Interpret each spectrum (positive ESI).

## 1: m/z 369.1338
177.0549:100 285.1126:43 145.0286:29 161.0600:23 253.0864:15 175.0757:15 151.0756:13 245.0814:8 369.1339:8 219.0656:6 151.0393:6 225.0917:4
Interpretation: Putatively curcumin (C21H20O6, [M+H]+): COc1cc(C=CC(=O)CC(=O)C=Cc2ccc(O)c(OC)c2)ccc1O The isomer COc1cc(C=CC(=O)C=C(O)C=Cc2ccc(O)c(OC)c2)ccc1O fits about as well. Retention time: 10.3 min.
Annotated peaks: 369.1339: C21H21O6+ (precursor); 285.1126: C17H17O4+ loss of C4H4O2; 253.0864: C16H13O3+; 245.0814: C14H13O4+; 225.0917: C15H13O2+; 219.0656: C12H11O4+; 177.0549: C10H9O3+; 175.0757: C11H11O2+; 161.0600: C10H9O2+; 151.0756: C9H11O2+; 151.0393: C8H7O3+; 145.0286: C9H5O2+

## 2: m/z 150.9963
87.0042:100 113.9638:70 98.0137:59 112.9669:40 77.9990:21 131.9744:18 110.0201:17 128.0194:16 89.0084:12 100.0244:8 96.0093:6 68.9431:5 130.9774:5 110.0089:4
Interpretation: Unknown. Retention time: 14.0 min.

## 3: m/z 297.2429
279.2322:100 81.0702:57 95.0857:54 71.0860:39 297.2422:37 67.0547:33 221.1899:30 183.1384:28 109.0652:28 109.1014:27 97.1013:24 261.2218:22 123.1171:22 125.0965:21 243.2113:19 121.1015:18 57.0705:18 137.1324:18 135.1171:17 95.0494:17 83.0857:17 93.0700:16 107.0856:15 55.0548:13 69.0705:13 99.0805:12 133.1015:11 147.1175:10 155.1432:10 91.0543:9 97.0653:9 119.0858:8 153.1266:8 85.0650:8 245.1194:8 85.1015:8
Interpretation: Ion formula C18H33O3+; adduct and structure open. Estimated probability 0.99. Retention time: 11.4 min.
Annotated peaks: 297.2422: C18H33O3+ (precursor); 279.2322: C18H31O2+ loss of H2O; 261.2218: C18H29O+ loss of 2 H2O; 243.2113: C18H27+ loss of 3 H2O; 221.1899: C15H25O+ loss of C3H8O2; 183.1384: C11H19O2+; 155.1432: C10H19O+; 153.1266: C10H17O+; 147.1175: C11H15+; 137.1324: C10H17+; 135.1171: C10H15+; 133.1015: C10H13+; 125.0965: C8H13O+; 123.1171: C9H15+; 121.1015: C9H13+; 119.0858: C9H11+; 109.1014: C8H13+; 109.0652: C7H9O+; 107.0856: C8H11+; 99.0805: C6H11O+; 97.1013: C7H13+; 97.0653: C6H9O+; 95.0857: C7H11+; 95.0494: C6H7O+; 93.0700: C7H9+; 91.0543: C7H7+; 85.1015: C6H13+; 85.0650: C5H9O+; 83.0857: C6H11+; 81.0702: C6H9+; 71.0860: C5H11+; 69.0705: C5H9+; 67.0547: C5H7+; 57.0705: C4H9+; 55.0548: C4H7+

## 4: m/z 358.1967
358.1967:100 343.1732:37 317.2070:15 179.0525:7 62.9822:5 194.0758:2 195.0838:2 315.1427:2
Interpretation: Unknown. Retention time: 11.5 min.

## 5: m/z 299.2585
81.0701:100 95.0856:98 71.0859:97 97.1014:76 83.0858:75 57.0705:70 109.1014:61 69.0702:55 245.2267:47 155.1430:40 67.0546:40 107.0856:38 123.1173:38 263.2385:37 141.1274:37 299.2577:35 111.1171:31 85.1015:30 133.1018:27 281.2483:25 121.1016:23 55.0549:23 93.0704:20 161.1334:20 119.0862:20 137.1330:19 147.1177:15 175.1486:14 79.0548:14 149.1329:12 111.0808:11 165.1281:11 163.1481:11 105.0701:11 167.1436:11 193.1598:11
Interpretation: C18H35O3+; most likely C18H34O3 as [M+H]+. No structure assigned. Likely class: Fatty Acyls. Estimated probability 0.84. Retention time: 10.8 min.
Annotated peaks: 299.2577: C18H35O3+ (precursor); 281.2483: C18H33O2+ loss of H2O; 245.2267: C18H29+ loss of 3 H2O; 167.1436: C11H19O+; 163.1481: C12H19+; 161.1334: C12H17+; 155.1430: C10H19O+; 149.1329: C11H17+; 147.1177: C11H15+; 141.1274: C9H17O+; 137.1330: C10H17+; 133.1018: C10H13+; 123.1173: C9H15+; 121.1016: C9H13+; 119.0862: C9H11+; 111.1171: C8H15+; 111.0808: C7H11O+; 109.1014: C8H13+; 107.0856: C8H11+; 105.0701: C8H9+; 97.1014: C7H13+; 95.0856: C7H11+; 93.0704: C7H9+; 85.1015: C6H13+; 83.0858: C6H11+; 81.0701: C6H9+; 79.0548: C6H7+; 71.0859: C5H11+; 69.0702: C5H9+; 67.0546: C5H7+; 57.0705: C4H9+; 55.0549: C4H7+
Chance of each structure for C18H34O3 [M+H]+: 9-Oxooctadecanoic acid, CCCCCCCCCC(=O)CCCCCCCC(=O)O (46%); 10-Oxooctadecanoic acid, CCCCCCCCC(=O)CCCCCCCCC(=O)O (5%); FA 18:1+1O, CCCCCCCCC1OC1CCCCCCCC(=O)O (4%); something else (45%)

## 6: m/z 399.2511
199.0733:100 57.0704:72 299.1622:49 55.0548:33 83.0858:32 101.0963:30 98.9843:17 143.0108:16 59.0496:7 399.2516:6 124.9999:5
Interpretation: Best structure, with high confidence: Tri(butoxyethyl)phosphate, CCCCOCCOP(=O)(OCCOCCCC)OCCOCCCC (C18H39O7P, [M+H]+). Likely class: Organic phosphoric acids and derivatives. Estimated probability 0.97. Retention time: 11.2 min.
Annotated peaks: 399.2516: C18H40O7P+ (precursor); 299.1622: C12H28O6P+ (*OP(=O)(OCCOCCCC)OCCOCCCC); 199.0733: C6H16O5P+; 143.0108: C2H8O5P+; 124.9999: C2H6O4P+; 101.0963: C6H13O+ (*CCOCCCC); 98.9843: H4O4P+; 83.0858: C6H11+; 59.0496: C3H7O+; 57.0704: C4H9+ (*CCCC); 55.0548: C4H7+
Chance of each structure for C18H39O7P [M+H]+: Tri(butoxyethyl)phosphate, CCCCOCCOP(=O)(OCCOCCCC)OCCOCCCC (97%); something else (3%)

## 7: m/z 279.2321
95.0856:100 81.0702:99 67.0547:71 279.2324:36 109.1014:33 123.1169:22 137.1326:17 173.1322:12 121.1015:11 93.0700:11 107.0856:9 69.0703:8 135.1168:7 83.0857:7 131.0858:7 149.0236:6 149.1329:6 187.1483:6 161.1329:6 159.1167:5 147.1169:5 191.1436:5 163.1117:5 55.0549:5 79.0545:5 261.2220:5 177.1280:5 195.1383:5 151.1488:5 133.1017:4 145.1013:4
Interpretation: Ion formula C18H31O2+; adduct and structure open. Estimated probability 1.00. Retention time: 11.0 min.
Annotated peaks: 279.2324: C18H31O2+ (precursor); 261.2220: C18H29O+ loss of H2O; 195.1383: C12H19O2+ loss of C6H12; 191.1436: C13H19O+ loss of C5H12O; 177.1280: C12H17O+; 163.1117: C11H15O+; 161.1329: C12H17+; 151.1488: C11H19+; 149.1329: C11H17+; 147.1169: C11H15+; 145.1013: C11H13+; 137.1326: C10H17+; 135.1168: C10H15+; 133.1017: C10H13+; 131.0858: C10H11+; 123.1169: C9H15+; 121.1015: C9H13+; 109.1014: C8H13+; 107.0856: C8H11+; 95.0856: C7H11+; 93.0700: C7H9+; 83.0857: C6H11+; 81.0702: C6H9+; 79.0545: C6H7+; 69.0703: C5H9+; 67.0547: C5H7+; 55.0549: C4H7+

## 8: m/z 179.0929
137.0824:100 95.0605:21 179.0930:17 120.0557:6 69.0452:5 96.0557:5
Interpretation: Ion formula C8H11N4O+; adduct and structure open. Estimated probability 1.00. Retention time: 15.1 min.
Annotated peaks: 179.0930: C8H11N4O+ (precursor); 137.0824: C6H9N4+ loss of C2H2O; 120.0557: C6H6N3+ loss of C2H5NO; 96.0557: C4H6N3+ loss of C4H5NO; 95.0605: C5H7N2+ loss of C3H4N2O; 69.0452: C3H5N2+

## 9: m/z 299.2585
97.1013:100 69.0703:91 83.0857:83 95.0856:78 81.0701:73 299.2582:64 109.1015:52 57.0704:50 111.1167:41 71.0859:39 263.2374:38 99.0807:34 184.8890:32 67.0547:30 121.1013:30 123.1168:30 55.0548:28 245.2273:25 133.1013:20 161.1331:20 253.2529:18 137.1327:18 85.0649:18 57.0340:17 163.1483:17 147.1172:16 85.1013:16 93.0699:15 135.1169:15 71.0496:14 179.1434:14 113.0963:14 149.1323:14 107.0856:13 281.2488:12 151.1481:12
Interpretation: Ion formula C18H35O3+; adduct and structure open. Estimated probability 1.00. Retention time: 11.5 min.
Annotated peaks: 299.2582: C18H35O3+ (precursor); 281.2488: C18H33O2+ loss of H2O; 263.2374: C18H31O+ loss of 2 H2O; 253.2529: C17H33O+ loss of CH2O2; 245.2273: C18H29+ loss of 3 H2O; 163.1483: C12H19+; 161.1331: C12H17+; 151.1481: C11H19+; 149.1323: C11H17+; 147.1172: C11H15+; 137.1327: C10H17+; 135.1169: C10H15+; 133.1013: C10H13+; 123.1168: C9H15+; 121.1013: C9H13+; 113.0963: C7H13O+; 111.1167: C8H15+; 109.1015: C8H13+; 107.0856: C8H11+; 99.0807: C6H11O+; 97.1013: C7H13+; 95.0856: C7H11+; 93.0699: C7H9+; 85.1013: C6H13+; 85.0649: C5H9O+; 83.0857: C6H11+; 81.0701: C6H9+; 71.0859: C5H11+; 71.0496: C4H7O+; 69.0703: C5H9+; 67.0547: C5H7+; 57.0704: C4H9+; 57.0340: C3H5O+; 55.0548: C4H7+

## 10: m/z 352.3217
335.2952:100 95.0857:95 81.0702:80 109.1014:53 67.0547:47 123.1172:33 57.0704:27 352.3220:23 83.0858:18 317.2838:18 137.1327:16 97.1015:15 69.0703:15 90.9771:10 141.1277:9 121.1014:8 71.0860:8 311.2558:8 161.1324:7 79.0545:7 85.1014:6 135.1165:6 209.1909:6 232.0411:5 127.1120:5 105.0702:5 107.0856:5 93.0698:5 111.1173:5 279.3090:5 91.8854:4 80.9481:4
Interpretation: Ion formula C22H42NO2+; adduct and structure open. Likely class: Fatty Acyls. Estimated probability 1.00. Retention time: 11.7 min.
Annotated peaks: 352.3220: C22H42NO2+ (precursor); 335.2952: C22H39O2+ loss of NH3; 317.2838: C22H37O+ loss of H2O + NH3; 209.1909: C14H25O+; 161.1324: C12H17+; 141.1277: C9H17O+; 137.1327: C10H17+; 135.1165: C10H15+; 127.1120: C8H15O+; 123.1172: C9H15+; 121.1014: C9H13+; 111.1173: C8H15+; 109.1014: C8H13+; 107.0856: C8H11+; 105.0702: C8H9+; 97.1015: C7H13+; 95.0857: C7H11+; 93.0698: C7H9+; 85.1014: C6H13+; 83.0858: C6H11+; 81.0702: C6H9+; 79.0545: C6H7+; 71.0860: C5H11+; 69.0703: C5H9+; 67.0547: C5H7+; 57.0704: C4H9+

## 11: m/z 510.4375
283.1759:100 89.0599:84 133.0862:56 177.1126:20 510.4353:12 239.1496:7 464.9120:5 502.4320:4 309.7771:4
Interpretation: C27H60NO7+; most likely C27H56O7 as [M+NH4]+. No structure assigned. Estimated probability 0.96. Retention time: 11.7 min.
Annotated peaks: 510.4353: C27H60NO7+ (precursor); 283.1759: C12H27O7+; 239.1496: C10H23O6+
Chance of each structure for C27H56O7 [M+NH4]+: CCCCCCCCCCCCCCCOCCOCCOCCOCCOCCOCCO (36%); CCCCCCCCCCCCCC(C)OCCOCCOCCOCCOCCOCCO (in silico) (7%); something else (57%)

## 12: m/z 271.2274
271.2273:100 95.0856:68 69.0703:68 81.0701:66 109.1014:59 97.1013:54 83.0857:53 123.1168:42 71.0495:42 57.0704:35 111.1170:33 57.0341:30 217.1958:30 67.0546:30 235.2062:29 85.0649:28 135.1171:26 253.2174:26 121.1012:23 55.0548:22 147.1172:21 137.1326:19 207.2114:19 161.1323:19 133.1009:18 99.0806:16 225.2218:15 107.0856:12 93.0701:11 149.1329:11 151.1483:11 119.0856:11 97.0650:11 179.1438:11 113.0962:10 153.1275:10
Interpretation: Level 3: related to FA 16:1, with +O (+15.9949 Da). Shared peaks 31, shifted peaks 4. So [M+H]+ of C16H30O3. Suggests an extra oxygen (hydroxylated or oxidized form). The link is tentative. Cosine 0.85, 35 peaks. Retention time: 11.1 min.
Annotated peaks: 271.2273: C16H31O3+ (precursor); 253.2174: C16H29O2+ loss of H2O; 235.2062: C16H27O+ loss of 2 H2O; 153.1275: C10H17O+; 151.1483: C11H19+; 149.1329: C11H17+; 137.1326: C10H17+; 135.1171: C10H15+; 123.1168: C9H15+; 121.1012: C9H13+; 113.0962: C7H13O+; 111.1170: C8H15+; 109.1014: C8H13+; 107.0856: C8H11+; 99.0806: C6H11O+; 97.1013: C7H13+; 97.0650: C6H9O+; 95.0856: C7H11+; 93.0701: C7H9+; 85.0649: C5H9O+; 83.0857: C6H11+; 81.0701: C6H9+; 71.0495: C4H7O+; 69.0703: C5H9+; 67.0546: C5H7+; 57.0704: C4H9+; 57.0341: C3H5O+; 55.0548: C4H7+

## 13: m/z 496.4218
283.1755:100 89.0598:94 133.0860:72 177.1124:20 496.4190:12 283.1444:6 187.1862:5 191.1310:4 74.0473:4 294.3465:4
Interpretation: C26H58NO7+; most likely C26H54O7 as [M+NH4]+. No structure assigned. Estimated probability 0.91. Retention time: 11.4 min.
Annotated peaks: 496.4190: C26H58NO7+ (precursor); 283.1755: C12H27O7+
Chance of each structure for C26H54O7 [M+NH4]+: 3,6,9,12,15,18-Hexaoxadotriacontan-1-ol, CCCCCCCCCCCCCCOCCOCCOCCOCCOCCOCCO (30%); CCCCCCCCCCCCC(C)OCCOCCOCCOCCOCCOCCO (in silico) (7%); something else (63%)

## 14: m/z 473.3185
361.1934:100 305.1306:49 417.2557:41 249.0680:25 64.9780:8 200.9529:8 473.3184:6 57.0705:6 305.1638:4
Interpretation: C29H46O3P+; most likely C29H45O3P as [M+H]+. No structure assigned. Estimated probability 0.90. Retention time: 12.5 min.
Annotated peaks: 473.3184: C29H46O3P+ (precursor); 417.2557: C25H38O3P+ loss of C4H8; 361.1934: C21H30O3P+; 305.1306: C17H22O3P+; 249.0680: C13H14O3P+; 57.0705: C4H9+
Chance of each structure for C29H45O3P [M+H]+: CC(C)(C)c1ccc(OP(C)(=O)Oc2ccc(C(C)(C)C)cc2C(C)(C)C)c(C(C)(C)C)c1 (25%); bis(2,4-ditert-butylphenyl) methyl phosphite, COP(Oc1ccc(C(C)(C)C)cc1C(C)(C)C)Oc1ccc(C(C)(C)C)cc1C(C)(C)C (14%); Cc1cc(C(C)(C)C)c(OP(O)Oc2ccc(C(C)(C)C)cc2C(C)(C)C)c(C(C)(C)C)c1 (11%); something else (50%)

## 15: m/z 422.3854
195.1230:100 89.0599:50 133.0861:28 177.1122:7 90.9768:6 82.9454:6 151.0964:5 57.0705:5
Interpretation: C23H52NO5+; most likely C23H48O5 as [M+NH4]+. No structure assigned. Estimated probability 0.91. Retention time: 11.7 min.
Annotated peaks: 195.1230: C8H19O5+; 151.0964: C6H15O4+; 57.0705: C4H9+
Chance of each structure for C23H48O5 [M+NH4]+: 2-[2-[2-(2-pentadecoxyethoxy)ethoxy]ethoxy]ethanol, CCCCCCCCCCCCCCCOCCOCCOCCOCCO (48%); something else (52%)

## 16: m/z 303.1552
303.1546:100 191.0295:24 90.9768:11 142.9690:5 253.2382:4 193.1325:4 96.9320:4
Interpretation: No confident match or formula. Retention time: 10.8 min.

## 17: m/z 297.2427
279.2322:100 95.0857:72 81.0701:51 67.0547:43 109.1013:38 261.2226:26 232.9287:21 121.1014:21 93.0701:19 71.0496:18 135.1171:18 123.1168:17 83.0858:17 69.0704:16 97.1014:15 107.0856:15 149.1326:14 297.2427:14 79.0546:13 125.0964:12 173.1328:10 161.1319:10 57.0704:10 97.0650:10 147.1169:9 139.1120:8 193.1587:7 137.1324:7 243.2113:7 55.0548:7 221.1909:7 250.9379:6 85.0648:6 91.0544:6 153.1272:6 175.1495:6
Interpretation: Ion formula C18H33O3+; adduct and structure open. Estimated probability 1.00. Retention time: 10.4 min.
Annotated peaks: 297.2427: C18H33O3+ (precursor); 279.2322: C18H31O2+ loss of H2O; 261.2226: C18H29O+ loss of 2 H2O; 243.2113: C18H27+ loss of 3 H2O; 221.1909: C15H25O+ loss of C3H8O2; 193.1587: C13H21O+; 161.1319: C12H17+; 153.1272: C10H17O+; 149.1326: C11H17+; 147.1169: C11H15+; 139.1120: C9H15O+; 137.1324: C10H17+; 135.1171: C10H15+; 125.0964: C8H13O+; 123.1168: C9H15+; 121.1014: C9H13+; 109.1013: C8H13+; 107.0856: C8H11+; 97.1014: C7H13+; 97.0650: C6H9O+; 95.0857: C7H11+; 93.0701: C7H9+; 91.0544: C7H7+; 85.0648: C5H9O+; 83.0858: C6H11+; 81.0701: C6H9+; 79.0546: C6H7+; 71.0496: C4H7O+; 69.0704: C5H9+; 67.0547: C5H7+; 57.0704: C4H9+; 55.0548: C4H7+

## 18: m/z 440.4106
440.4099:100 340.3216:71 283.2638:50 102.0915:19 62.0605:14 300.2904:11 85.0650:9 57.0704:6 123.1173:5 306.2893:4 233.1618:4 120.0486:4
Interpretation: C27H54NO3+; most likely C27H53NO3 as [M+H]+. No structure assigned. Estimated probability 0.98. Retention time: 10.7 min.
Annotated peaks: 440.4099: C27H54NO3+ (precursor); 340.3216: C21H42NO2+; 300.2904: C18H38NO2+; 283.2638: C18H35O2+; 123.1173: C9H15+; 102.0915: C5H12NO+; 85.0650: C5H9O+; 62.0605: C2H8NO+; 57.0704: C4H9+
Chance of each structure for C27H53NO3 [M+H]+: CCCCCCCCCCCCCCCC(=O)OCCN1C(C)(C)CC(O)CC1(C)C (in silico) (20%); something else (80%)

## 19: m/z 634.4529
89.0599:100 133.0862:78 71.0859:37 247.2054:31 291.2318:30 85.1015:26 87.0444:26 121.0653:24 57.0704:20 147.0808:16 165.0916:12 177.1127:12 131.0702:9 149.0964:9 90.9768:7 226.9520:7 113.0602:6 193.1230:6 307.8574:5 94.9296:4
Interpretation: Nonoxynol-9, C33H60O10, [M+NH4]+, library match (level 2). SMILES CCCCCCCCCc1ccc(OCCOCCOCCOCCOCCOCCOCCOCCOCCO)cc1. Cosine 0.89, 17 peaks. Retention time: 11.3 min.
Annotated peaks: 291.2318: C19H31O2+ (*CCOCCOc1ccc(CCCCCCCCC)cc1); 247.2054: C17H27O+ (*CCOc1ccc(CCCCCCCCC)cc1); 193.1230: C12H17O2+; 177.1127: C8H17O4+ (*CCOCCOCCOCCO); 165.0916: C10H13O2+; 149.0964: C10H13O+; 147.0808: C10H11O+; 133.0862: C6H13O3+ (*CCOCCOCCO); 131.0702: C6H11O3+; 121.0653: C8H9O+; 89.0599: C4H9O2+ (*CCOCCO); 87.0444: C4H7O2+; 85.1015: C6H13+ (*CCCCCC); 71.0859: C5H11+ (*CCCCC); 57.0704: C4H9+ (*CCCC)

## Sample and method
Sample origin: Bacteroides cellulosilyticus
Acquired on: Q Exactive
Sample: time: 120 h; setting: anaerobic culture; method: C18 reverse phase, positive mode, Q Exactive; extract: methanol-water (1:1); medium: diluted BHI (5x) with added chemical compounds
Data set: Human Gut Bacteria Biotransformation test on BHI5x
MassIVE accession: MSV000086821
